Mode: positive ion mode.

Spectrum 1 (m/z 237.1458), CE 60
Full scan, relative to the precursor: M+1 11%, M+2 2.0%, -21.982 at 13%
m/z 55.0544, 6 (C4H7+) / 67.0541, 7 (C5H7+) / 83.0853, 7 (C6H11+) / 93.0700, 5 (C7H9+) / 95.0856, 8 (C7H11+) / 107.0858, 5 (C8H11+) / 123.0806, 13 (C8H11O+) / 137.0961, 9 (C9H13O+) / 179.1065, 11 / 237.1463, 100 (precursor)
Annotation: The ion is C12H22NaO3+. Another ion of the same compound would help confirm this. RT 7.7 min.

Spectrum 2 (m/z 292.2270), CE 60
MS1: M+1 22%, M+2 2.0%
m/z 58.0653, 16 (C3H8N+) / 65.0386, 5 (C5H5+) / 91.0543, 100 (C7H7+) / 114.0914, 4 (C6H12NO+) / 200.1647, 13 (C11H22NO2+ loss of C7H8) / 292.2274, 38 (precursor)
Annotation: C18H30NO2+; most likely C18H30NO2 as [M]+. No structure assigned. Likely class: Benzene and substituted derivatives. RT 5.7 min.
Candidates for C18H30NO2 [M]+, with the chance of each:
  C[N+](C)(CCCCCCCCC(=O)O)Cc1ccccc1 (in silico) 0.13
  none of these 0.87

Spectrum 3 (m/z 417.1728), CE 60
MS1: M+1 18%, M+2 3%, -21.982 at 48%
m/z 119.0191, 3 / 131.0187, 2 / 169.1202, 5 (C8H18NaO2+) / 185.0422, 3 / 227.0525, 8 (C8H12NaO6+) / 271.0439, 2 / 331.1731, 23 (C14H28NaO7+ loss of C3H2O3) / 355.1725, 4 (C16H28NaO7+ loss of CH2O3) / 373.1837, 100 (C16H30NaO8+ loss of CO2) / 417.1735, 65 (precursor)
Annotation: C17H30NaO10+; most likely C17H30O10 as [M+Na]+. No structure assigned. RT 6.5 min.

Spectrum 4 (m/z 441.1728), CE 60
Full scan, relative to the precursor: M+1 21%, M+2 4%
m/z 81.0699, 3 / 93.0699, 2 / 193.1203, 5 (C10H18NaO2+) / 245.0635, 6 (C8H14NaO7+) / 289.0537, 7 (C9H14NaO9+) / 355.1732, 18 (C16H28NaO7+ loss of C3H2O3) / 397.1838, 100 (C18H30NaO8+ loss of CO2) / 441.1737, 84 (precursor)
Annotation: C19H30NaO10+; most likely C19H30O10 as [M+Na]+. No structure assigned. RT 6.6 min.

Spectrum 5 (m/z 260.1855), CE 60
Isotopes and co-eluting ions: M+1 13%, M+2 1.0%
m/z 55.9344, 6 / 58.0653, 5 / 67.0543, 6 (C5H7+) / 97.0651, 12 (C6H9O+) / 99.0441, 7 (C5H7O2+) / 115.0758, 6 (C6H11O2+) / 123.0804, 100 (C8H11O+) / 135.0233, 5 / 181.1228, 11 (C11H17O2+ loss of C2H9NO2)
Annotation: The ion is C13H26NO4+. RT 6.1 min.

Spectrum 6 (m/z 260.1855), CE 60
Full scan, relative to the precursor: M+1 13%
m/z 55.9345, 40 / 58.0653, 100 (C3H8N+) / 95.0856, 75 (C7H11+) / 97.0654, 70 (C6H9O+) / 115.0763, 38 (C6H11O2+) / 123.0807, 69 (C8H11O+) / 137.0964, 51 (C9H13O+) / 155.1074, 46 (C9H15O2+) / 197.1175, 48 (C11H17O3+ loss of C2H9NO) / 207.9274, 37
Annotation: The ion is C13H26NO4+. RT 5.5 min.

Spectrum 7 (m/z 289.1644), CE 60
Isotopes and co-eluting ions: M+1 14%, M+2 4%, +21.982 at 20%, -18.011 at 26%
m/z 79.0543, 68 (C6H7+) / 81.0699, 93 (C6H9+) / 91.0544, 69 (C7H7+) / 93.0700, 100 (C7H9+) / 95.0491, 61 (C6H7O+) / 95.0855, 52 (C7H11+) / 97.0649, 47 (C6H9O+) / 105.0699, 81 (C8H9+) / 121.0648, 86 (C8H9O+) / 217.1227, 74 (C14H17O2+ loss of H8O4)
Annotation: C14H25O6+; most likely C14H24O6 as [M+H]+. No structure assigned. RT 6.0 min.
Candidates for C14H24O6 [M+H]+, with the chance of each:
  3,10-dihydroxy-4,9-dimethyldodec-6-enedioic acid, CC(CC=CCC(C)C(O)CC(=O)O)C(O)CC(=O)O 0.28
  none of these 0.72

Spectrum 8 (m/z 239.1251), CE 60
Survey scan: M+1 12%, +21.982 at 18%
m/z 85.0284, 37 (C4H5O2+) / 93.0702, 11 (C7H9+) / 97.0649, 36 (C6H9O+) / 111.0806, 13 (C7H11O+) / 123.0439, 15 (C7H7O2+) / 123.0804, 20 (C8H11O+) / 125.0210, 17 (C4H6NaO3+) / 165.0889, 100 (C8H14NaO2+ loss of C3H6O2) / 181.0851, 19 / 239.1247, 36 (precursor)
Annotation: The ion is C11H20NaO4+. Another ion of the same compound would help confirm this. RT 5.8 min.

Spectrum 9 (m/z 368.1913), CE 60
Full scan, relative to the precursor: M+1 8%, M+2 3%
m/z 69.0335, 53 (C4H5O+) / 81.0336, 31 (C5H5O+) / 85.0285, 100 (C4H5O2+) / 87.0078, 47 (C3H3O3+) / 97.0285, 30 (C5H5O2+) / 105.0184, 42 (C3H5O4+) / 109.0285, 24 (C6H5O2+) / 127.0391, 53 (C6H7O3+) / 145.0498, 15 (C6H9O4+) / 159.0289, 13 (C6H7O5+)
Annotation: C15H30NO9+; most likely C15H26O9 as [M+NH4]+. No structure assigned. Likely class: Fatty Acyls. RT 6.7 min.
Candidates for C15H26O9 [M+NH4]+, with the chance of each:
  CCCCCCOC1OC(COC(=O)CC(=O)O)C(O)C(O)C1O (in silico) 0.18
  none of these 0.82

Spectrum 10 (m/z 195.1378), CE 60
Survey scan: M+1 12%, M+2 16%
m/z 67.0543, 45 (C5H7+) / 84.9598, 79 / 91.0538, 30 (C7H7+) / 93.0700, 54 (C7H9+) / 107.0857, 30 (C8H11+ loss of C4H8O2) / 109.1014, 31 (C8H13+ loss of C4H6O2) / 119.0856, 33 (C9H11+ loss of C3H8O2) / 121.1013, 87 (C9H13+ loss of C3H6O2) / 137.0962, 100 (C9H13O+ loss of C3H6O) / 167.0558, 45
Annotation: The ion is C12H19O2+. RT 6.2 min.

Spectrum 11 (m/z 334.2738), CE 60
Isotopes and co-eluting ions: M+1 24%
m/z 58.0653, 23 (C3H8N+) / 65.0386, 7 (C5H5+) / 91.0543, 100 (C7H7+) / 242.2117, 13 (C14H28NO2+ loss of C7H8) / 334.2745, 38 (precursor)
Annotation: C21H36NO2+; most likely C21H36NO2 as [M]+. No structure assigned. Likely class: Benzene and substituted derivatives. RT 7.3 min.
Candidates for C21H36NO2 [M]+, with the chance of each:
  C[N+](C)(CCCCCCCCCCCC(=O)O)Cc1ccccc1 (in silico) 0.20
  none of these 0.80

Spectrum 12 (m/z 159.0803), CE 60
m/z 81.0336, 11 (C5H5O+ loss of C6H6) / 91.0543, 60 (C7H7+ loss of C4H4O) / 96.9627, 19 / 115.0544, 14 (C9H7+ loss of C2H4O) / 116.0622, 8 (C9H8+•) / 129.0700, 13 (C10H9+ loss of CH2O) / 131.0856, 19 (C10H11+ loss of CO) / 141.0700, 17 (C11H9+ loss of H2O) / 144.0571, 10 (C10H8O+•) / 159.0806, 100 (precursor)
Annotation: The ion is C11H11O+. RT 6.6 min.

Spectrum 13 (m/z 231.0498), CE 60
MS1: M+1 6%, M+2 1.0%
m/z 53.0388, 15 (C4H5+) / 68.9972, 11 (C3HO2+) / 69.0335, 100 (C4H5O+) / 71.0491, 9 (C4H7O+) / 81.0335, 42 (C5H5O+) / 85.0284, 54 (C4H5O2+) / 87.0078, 33 (C3H3O3+) / 99.0441, 15 (C5H7O2+) / 109.0285, 20 (C6H5O2+) / 127.0390, 16 (C6H7O3+)
Annotation: The ion is C9H11O7+. RT 6.7 min.

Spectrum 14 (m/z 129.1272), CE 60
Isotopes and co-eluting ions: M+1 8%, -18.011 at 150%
m/z 55.0545, 20 (C4H7+ loss of C4H10O) / 69.0336, 2 / 69.0700, 100 (C5H9+ loss of C3H8O) / 83.0856, 3
Annotation: C8H17O+; most likely C8H16O as [M+H]+. No structure assigned. RT 6.6 min.

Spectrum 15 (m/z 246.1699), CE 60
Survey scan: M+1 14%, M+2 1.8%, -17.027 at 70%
m/z 79.0543, 26 (C6H7+) / 81.0700, 53 (C6H9+) / 85.0648, 44 (C5H9O+) / 91.0542, 32 (C7H7+) / 107.0856, 81 (C8H11+) / 109.0649, 53 (C7H9O+) / 123.1169, 67 (C9H15+) / 135.0806, 100 (C9H11O+) / 175.1120, 34 (C12H15O+ loss of H9NO3) / 193.1226, 76 (C12H17O2+ loss of 2 H2O + NH3)
Annotation: The ion is C12H24NO4+. RT 5.5 min.

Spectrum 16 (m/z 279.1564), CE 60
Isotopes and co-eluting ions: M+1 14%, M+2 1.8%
m/z 56.9650, 3 / 84.9598, 5 / 123.0417, 8 (C5H8NaO2+) / 149.0236, 5 / 163.0730, 9 (C8H12NaO2+) / 179.1043, 2 (C9H16NaO2+) / 203.1049, 7 (C11H16NaO2+ loss of C3H8O2) / 221.1150, 30 (C11H18NaO3+ loss of C3H6O) / 261.1465, 12 (C14H22NaO3+ loss of H2O) / 279.1570, 100 (precursor)
Annotation: C14H24NaO4+; most likely C14H24O4 as [M+Na]+. No structure assigned. RT 7.2 min.

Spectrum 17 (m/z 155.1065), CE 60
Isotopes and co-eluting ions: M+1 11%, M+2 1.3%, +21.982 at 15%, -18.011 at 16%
m/z 67.0543, 55 (C5H7+ loss of C4H8O2) / 69.0699, 25 (C5H9+ loss of C4H6O2) / 79.0543, 18 (C6H7+ loss of C3H8O2) / 81.0700, 44 (C6H9+ loss of C3H6O2) / 85.0649, 16 (C5H9O+ loss of C4H6O) / 90.9033, 8 / 95.0493, 8 (C6H7O+ loss of C3H8O) / 95.0856, 13 (C7H11+ loss of C2H4O2) / 109.0649, 18 (C7H9O+ loss of C2H6O) / 109.1013, 100 (C8H13+ loss of CH2O2)
Annotation: The ion is C9H15O2+. RT 5.8 min.

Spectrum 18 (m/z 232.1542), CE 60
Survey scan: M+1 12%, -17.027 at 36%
m/z 55.0543, 8 (C4H7+) / 57.0337, 8 (C3H5O+) / 59.0494, 8 (C3H7O+) / 69.0699, 8 (C5H9+) / 73.0648, 14 (C4H9O+) / 97.0649, 47 (C6H9O+) / 99.0441, 100 (C5H7O2+) / 115.0757, 14 (C6H11O2+) / 123.0806, 69 (C8H11O+) / 157.0858, 23 (C8H13O3+ loss of C3H9NO)
Annotation: C11H22NO4+; most likely C11H18O4 as [M+NH4]+. No structure assigned. RT 5.4 min.

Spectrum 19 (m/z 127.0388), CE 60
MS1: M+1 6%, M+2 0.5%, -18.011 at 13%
m/z 53.0389, 19 (C4H5+ loss of C2H2O3) / 55.0181, 14 (C3H3O+ loss of C3H4O2) / 62.9291, 72 / 69.0335, 100 (C4H5O+ loss of C2H2O2) / 81.0336, 89 (C5H5O+ loss of CH2O2) / 97.0285, 15 (C5H5O2+ loss of CH2O) / 99.0441, 17 (C5H7O2+ loss of CO) / 109.0285, 71 (C6H5O2+ loss of H2O) / 112.9659, 17 / 127.0391, 60 (precursor)
Annotation: The ion is C6H7O3+. May be an in-source fragment. May be an in-source fragment of scan 13. RT 6.7 min.

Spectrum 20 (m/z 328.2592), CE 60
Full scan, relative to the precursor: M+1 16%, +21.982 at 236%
m/z 69.0699, 8 (C5H9+) / 72.0808, 2 / 79.0543, 7 (C6H7+) / 96.0808, 6 (C6H10N+) / 97.0650, 2 / 114.0915, 100 (C6H12NO+) / 131.1180, 5 (C6H15N2O+) / 227.1755, 6 (C12H23N2O2+) / 244.2021, 4 (C12H26N3O2+ loss of C5H8O)
Annotation: C17H34N3O3+; most likely C17H33N3O3 as [M+H]+. No structure assigned. Likely class: Fatty Acyls. RT 5.8 min.
Candidates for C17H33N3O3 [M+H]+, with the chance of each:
  CCCCC(=O)NCCCCCC(=O)NCCCCCC(N)=O (in silico) 0.15
  none of these 0.85

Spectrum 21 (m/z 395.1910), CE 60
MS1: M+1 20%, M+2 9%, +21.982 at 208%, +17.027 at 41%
m/z 69.0335, 45 (C4H5O+) / 69.0699, 100 (C5H9+) / 81.0336, 24 (C5H5O+) / 85.0285, 60 (C4H5O2+) / 87.0078, 35 (C3H3O3+) / 97.0285, 18 (C5H5O2+) / 105.0184, 19 (C3H5O4+) / 109.0285, 17 (C6H5O2+) / 111.1169, 27 (C8H15+) / 127.0390, 27 (C6H7O3+)
Annotation: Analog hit: 1-Octen-3-yl primeveroside | C=CC(CCCCC)OC1OC(COC2OCC(O)C(O)C2O)C(O)C(O)C1O | [M+H]+ | delta -28.0313 | -C2H4. (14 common, 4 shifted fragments) That gives C17H30O10 ([M+H]+). The scaffold is a hypothesis. RT 6.5 min.

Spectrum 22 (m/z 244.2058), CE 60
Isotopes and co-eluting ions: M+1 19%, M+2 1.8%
m/z 144.0808, 4 (C10H10N+) / 158.0965, 6 (C11H12N+ loss of C6H14) / 160.1120, 4 (C11H14N+ loss of C6H12) / 172.1122, 36 (C12H14N+ loss of C5H12) / 173.1201, 6 (C12H15N+•) / 186.1282, 3 (C13H16N+ loss of C4H10) / 214.1592, 3 (C15H20N+ loss of C2H6) / 228.1747, 3 (C16H22N+ loss of CH4) / 229.1829, 3 / 244.2064, 100 (precursor)
Annotation: The ion is C17H26N+. RT 7.2 min.

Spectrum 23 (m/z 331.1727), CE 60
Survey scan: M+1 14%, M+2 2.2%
m/z 56.9649, 1 / 91.0541, 1 (C7H7+) / 137.0600, 1 (C8H9O2+) / 141.8231, 1 / 169.1198, 1 (C8H18NaO2+) / 185.0421, 3 (C6H10NaO5+) / 331.1731, 100 (precursor)
Annotation: C14H28NaO7+; most likely C14H28O7 as [M+Na]+. No structure assigned. RT 6.1 min.

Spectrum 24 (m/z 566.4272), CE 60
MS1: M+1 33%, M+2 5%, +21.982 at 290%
m/z 69.0699, 27 (C5H9+) / 79.0542, 16 (C6H7+) / 96.0808, 43 (C6H10N+) / 113.1073, 16 (C6H13N2+) / 114.0914, 100 (C6H12NO+) / 209.1649, 19 (C12H21N2O+) / 322.2492, 10 (C18H32N3O2+) / 435.3331, 11 (C24H43N4O3+) / 548.4172, 27 (C30H54N5O4+ loss of H2O) / 566.4279, 31 (precursor)
Annotation: Best ion formula, uncertain: C30H56N5O5+. Likely class: Lactams. RT 5.9 min.

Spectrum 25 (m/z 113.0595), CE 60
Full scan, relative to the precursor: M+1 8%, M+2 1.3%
m/z 55.0181, 100 (C3H3O+ loss of C3H6O) / 62.9291, 15 / 67.0542, 16 (C5H7+ loss of CH2O2) / 69.0447, 4 / 70.0288, 7 / 71.0492, 8 (C4H7O+ loss of C2H2O) / 85.0649, 7 (C5H9O+ loss of CO) / 95.0491, 6 (C6H7O+ loss of H2O) / 96.0081, 5 / 113.0598, 30 (precursor)
Annotation: C6H9O2+; most likely C6H8O2 as [M+H]+. No structure assigned. RT 7.3 min.

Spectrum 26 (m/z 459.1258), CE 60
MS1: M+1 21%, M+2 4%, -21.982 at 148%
m/z 111.0153, 4 / 143.0321, 10 (C4H8NaO4+) / 208.7688, 4 / 271.0476, 4 / 339.0856, 12 / 369.0958, 16 (C18H18NaO7+ loss of C3H6O3) / 423.1065, 6 / 424.2684, 5 / 441.1162, 31 (C21H22NaO9+ loss of H2O) / 459.1266, 100 (precursor)
Annotation: C21H24NaO10+; most likely C21H24O10 as [M+Na]+. No structure assigned. RT 5.7 min.
Candidates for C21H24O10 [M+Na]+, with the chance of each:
  Nothofagin, O=C(CCc1ccc(O)cc1)c1c(O)cc(O)c(C2OC(CO)C(O)C(O)C2O)c1O 0.07
  Coatlin A, O=C(c1ccc(O)c(C2OC(CO)C(O)C(O)C2O)c1O)C(O)Cc1ccc(O)cc1 0.03
  none of these 0.90

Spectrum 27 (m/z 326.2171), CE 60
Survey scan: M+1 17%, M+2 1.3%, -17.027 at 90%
m/z 55.0545, 10 (C4H7+) / 69.0335, 4 / 69.0699, 100 (C5H9+) / 85.0284, 9 (C4H5O2+) / 111.1169, 33 (C8H15+) / 129.1275, 18 (C8H17O+)
Annotation: C14H32NO7+; most likely C14H28O7 as [M+NH4]+. No structure assigned. Likely class: Fatty Acyls. RT 6.1 min.

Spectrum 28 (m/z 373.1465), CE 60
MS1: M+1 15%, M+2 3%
m/z 84.9596, 2 / 167.0319, 3 (C6H8NaO4+) / 227.0535, 4 (C8H12NaO6+) / 269.1367, 3 (C12H22NaO5+) / 271.0433, 4 (C9H12NaO8+) / 287.1478, 11 / 287.1763, 3 / 311.1457, 3 / 329.1572, 39 (C14H26NaO7+ loss of CO2) / 373.1473, 100 (precursor)
Annotation: C15H26NaO9+; most likely C15H26O9 as [M+Na]+. No structure assigned. Likely class: Fatty Acyls. RT 6.7 min.
Candidates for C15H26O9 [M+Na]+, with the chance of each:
  CCCCCCOC1OC(COC(=O)CC(=O)O)C(O)C(O)C1O (in silico) 0.20
  none of these 0.80

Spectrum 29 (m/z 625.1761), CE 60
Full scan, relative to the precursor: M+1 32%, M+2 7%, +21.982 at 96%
m/z 71.0492, 19 (C4H7O+) / 85.0285, 19 (C4H5O2+) / 92.0257, 5 / 153.0184, 20 (C7H5O4+) / 217.0498, 6 (C12H9O4+) / 229.0495, 6 (C13H9O4+) / 274.0475, 6 / 285.0400, 6 (C15H9O6+) / 302.0427, 18 (C15H10O7+•) / 317.0662, 100 (C16H13O7+)
Annotation: The ion is C28H33O16+. Likely class: Flavonoids. RT 6.1 min.

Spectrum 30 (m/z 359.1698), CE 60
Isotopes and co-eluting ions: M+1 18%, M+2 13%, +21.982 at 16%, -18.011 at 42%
m/z 53.0388, 14 (C4H5+) / 55.0545, 21 (C4H7+) / 69.0335, 31 (C4H5O+) / 69.0699, 100 (C5H9+) / 71.0491, 13 (C4H7O+) / 81.0336, 30 (C5H5O+) / 97.0289, 12 (C5H5O2+) / 99.0442, 24 (C5H7O2+) / 127.0390, 20 (C6H7O3+) / 334.7456, 12
Annotation: The ion is C17H27O8+. RT 6.5 min.

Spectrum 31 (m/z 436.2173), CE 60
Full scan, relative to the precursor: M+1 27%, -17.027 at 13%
m/z 71.0492, 14 (C4H7O+) / 73.0649, 7 (C4H9O+) / 79.0543, 13 (C6H7+) / 81.0700, 37 (C6H9+) / 85.0285, 6 (C4H5O2+) / 91.0543, 5 (C7H7+) / 93.0700, 18 (C7H9+) / 107.0856, 13 (C8H11+) / 135.1169, 27 (C10H15+) / 153.1276, 100 (C10H17O+)
Annotation: C19H34NO10+; most likely C19H30O10 as [M+NH4]+. No structure assigned. RT 6.6 min.

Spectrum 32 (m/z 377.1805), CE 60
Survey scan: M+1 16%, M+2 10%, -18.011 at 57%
m/z 69.0335, 100 (C4H5O+) / 69.0699, 99 (C5H9+) / 81.0336, 64 (C5H5O+) / 85.0285, 51 (C4H5O2+) / 87.0078, 21 (C3H3O3+) / 97.0285, 22 (C5H5O2+) / 99.0442, 18 (C5H7O2+) / 109.0286, 37 (C6H5O2+) / 127.0391, 57 (C6H7O3+) / 231.0501, 18 (C9H11O7+)
Annotation: The ion is C17H29O9+. Likely class: Fatty Acyls. RT 6.5 min.

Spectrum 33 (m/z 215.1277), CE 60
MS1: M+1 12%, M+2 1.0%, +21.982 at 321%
m/z 67.0543, 5 (C5H7+) / 79.0542, 7 (C6H7+) / 95.0492, 4 (C6H7O+) / 95.0856, 5 (C7H11+) / 97.0649, 24 (C6H9O+) / 99.0441, 6 (C5H7O2+) / 105.0699, 11 (C8H9+) / 121.1012, 20 (C9H13+ loss of C2H6O4) / 123.0805, 100 (C8H11O+ loss of C3H8O3) / 125.0597, 6 (C7H9O2+ loss of C4H10O2)
Annotation: C11H19O4+; most likely C11H18O4 as [M+H]+. No structure assigned. RT 6.1 min.

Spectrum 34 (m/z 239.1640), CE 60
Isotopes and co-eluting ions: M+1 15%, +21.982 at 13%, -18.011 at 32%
m/z 67.0542, 4 / 79.0543, 4 (C6H7+) / 91.0542, 5 (C7H7+) / 93.0699, 6 (C7H9+) / 101.0598, 9 (C5H9O2+) / 105.0700, 10 (C8H9+) / 119.0855, 4 / 121.1013, 20 (C9H13+) / 123.0805, 100 (C8H11O+) / 163.1117, 8 (C11H15O+ loss of C3H8O2)
Annotation: C14H23O3+; most likely C14H22O3 as [M+H]+. No structure assigned. RT 7.2 min.

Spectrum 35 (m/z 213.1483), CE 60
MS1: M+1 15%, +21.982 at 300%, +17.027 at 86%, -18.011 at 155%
m/z 67.0543, 71 (C5H7+) / 81.0699, 30 (C6H9+) / 93.0700, 32 (C7H9+) / 107.0856, 32 (C8H11+) / 109.1013, 69 (C8H13+) / 121.1012, 61 (C9H13+ loss of C3H8O3) / 137.0962, 100 (C9H13O+ loss of C3H8O2) / 149.1326, 31 (C11H17+ loss of CH2O2 + H2O) / 177.1274, 34 (C12H17O+ loss of 2 H2O) / 195.1383, 38 (C12H19O2+ loss of H2O)
Annotation: The ion is C12H21O3+. RT 6.2 min.

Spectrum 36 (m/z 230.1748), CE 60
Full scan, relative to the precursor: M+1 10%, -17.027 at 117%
m/z 67.0543, 45 (C5H7+) / 81.0699, 20 (C6H9+) / 93.0700, 25 (C7H9+) / 107.0855, 23 (C8H11+) / 109.1013, 62 (C8H13+) / 121.1012, 51 (C9H13+) / 137.0962, 94 (C9H13O+ loss of C3H11NO2) / 149.1326, 25 (C11H17+ loss of CH7NO3) / 177.1275, 39 (C12H17O+ loss of 2 H2O + NH3) / 195.1383, 100 (C12H19O2+ loss of H2O + NH3)
Annotation: C12H24NO3+; most likely C12H20O3 as [M+NH4]+. No structure assigned. Likely class: Lactones. RT 6.2 min.

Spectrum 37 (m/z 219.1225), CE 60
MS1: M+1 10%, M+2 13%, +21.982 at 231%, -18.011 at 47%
m/z 67.0543, 23 (C5H7+) / 79.0543, 37 (C6H7+) / 81.0699, 100 (C6H9+) / 85.0648, 71 (C5H9O+) / 109.0649, 58 (C7H9O+) / 127.0754, 52 (C7H11O2+ loss of C3H8O3) / 137.0598, 37 (C8H9O2+ loss of C2H10O3) / 155.0704, 19 (C8H11O3+ loss of C2H8O2) / 155.1067, 19 (C9H15O2+ loss of CH2O2 + H2O) / 173.0813, 12 (C8H13O4+ loss of C2H6O)
Annotation: C10H19O5+; most likely C10H18O5 as [M+H]+. No structure assigned. RT 5.8 min.

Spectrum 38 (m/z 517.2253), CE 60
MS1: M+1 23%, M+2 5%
m/z 72.8848, 1 / 109.0072, 1 / 305.0840, 1 (C10H18NaO9+) / 355.1740, 2 (C16H28NaO7+) / 365.1049, 8 (C12H22NaO11+) / 435.3058, 1 / 517.2262, 100 (precursor)
Annotation: C22H38NaO12+; most likely C22H38O12 as [M+Na]+. No structure assigned. RT 5.8 min.

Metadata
Organism or sample type: Cormus domestica
MS platform: Thermo Q Exactive Orbitrap
Preparation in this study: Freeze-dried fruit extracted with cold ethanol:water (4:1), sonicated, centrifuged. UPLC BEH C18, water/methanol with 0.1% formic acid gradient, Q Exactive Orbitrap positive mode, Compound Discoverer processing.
Run details: time: T1 (harvest ripening stage 1); extract: ethanol:water 4:1; material: fruit; method: positive mode, data-dependent top5 MS2; chromatography: Reversed phase; ACQUITY UPLC BEH C18 (100 x 2.1mm,1.7um)
Dataset: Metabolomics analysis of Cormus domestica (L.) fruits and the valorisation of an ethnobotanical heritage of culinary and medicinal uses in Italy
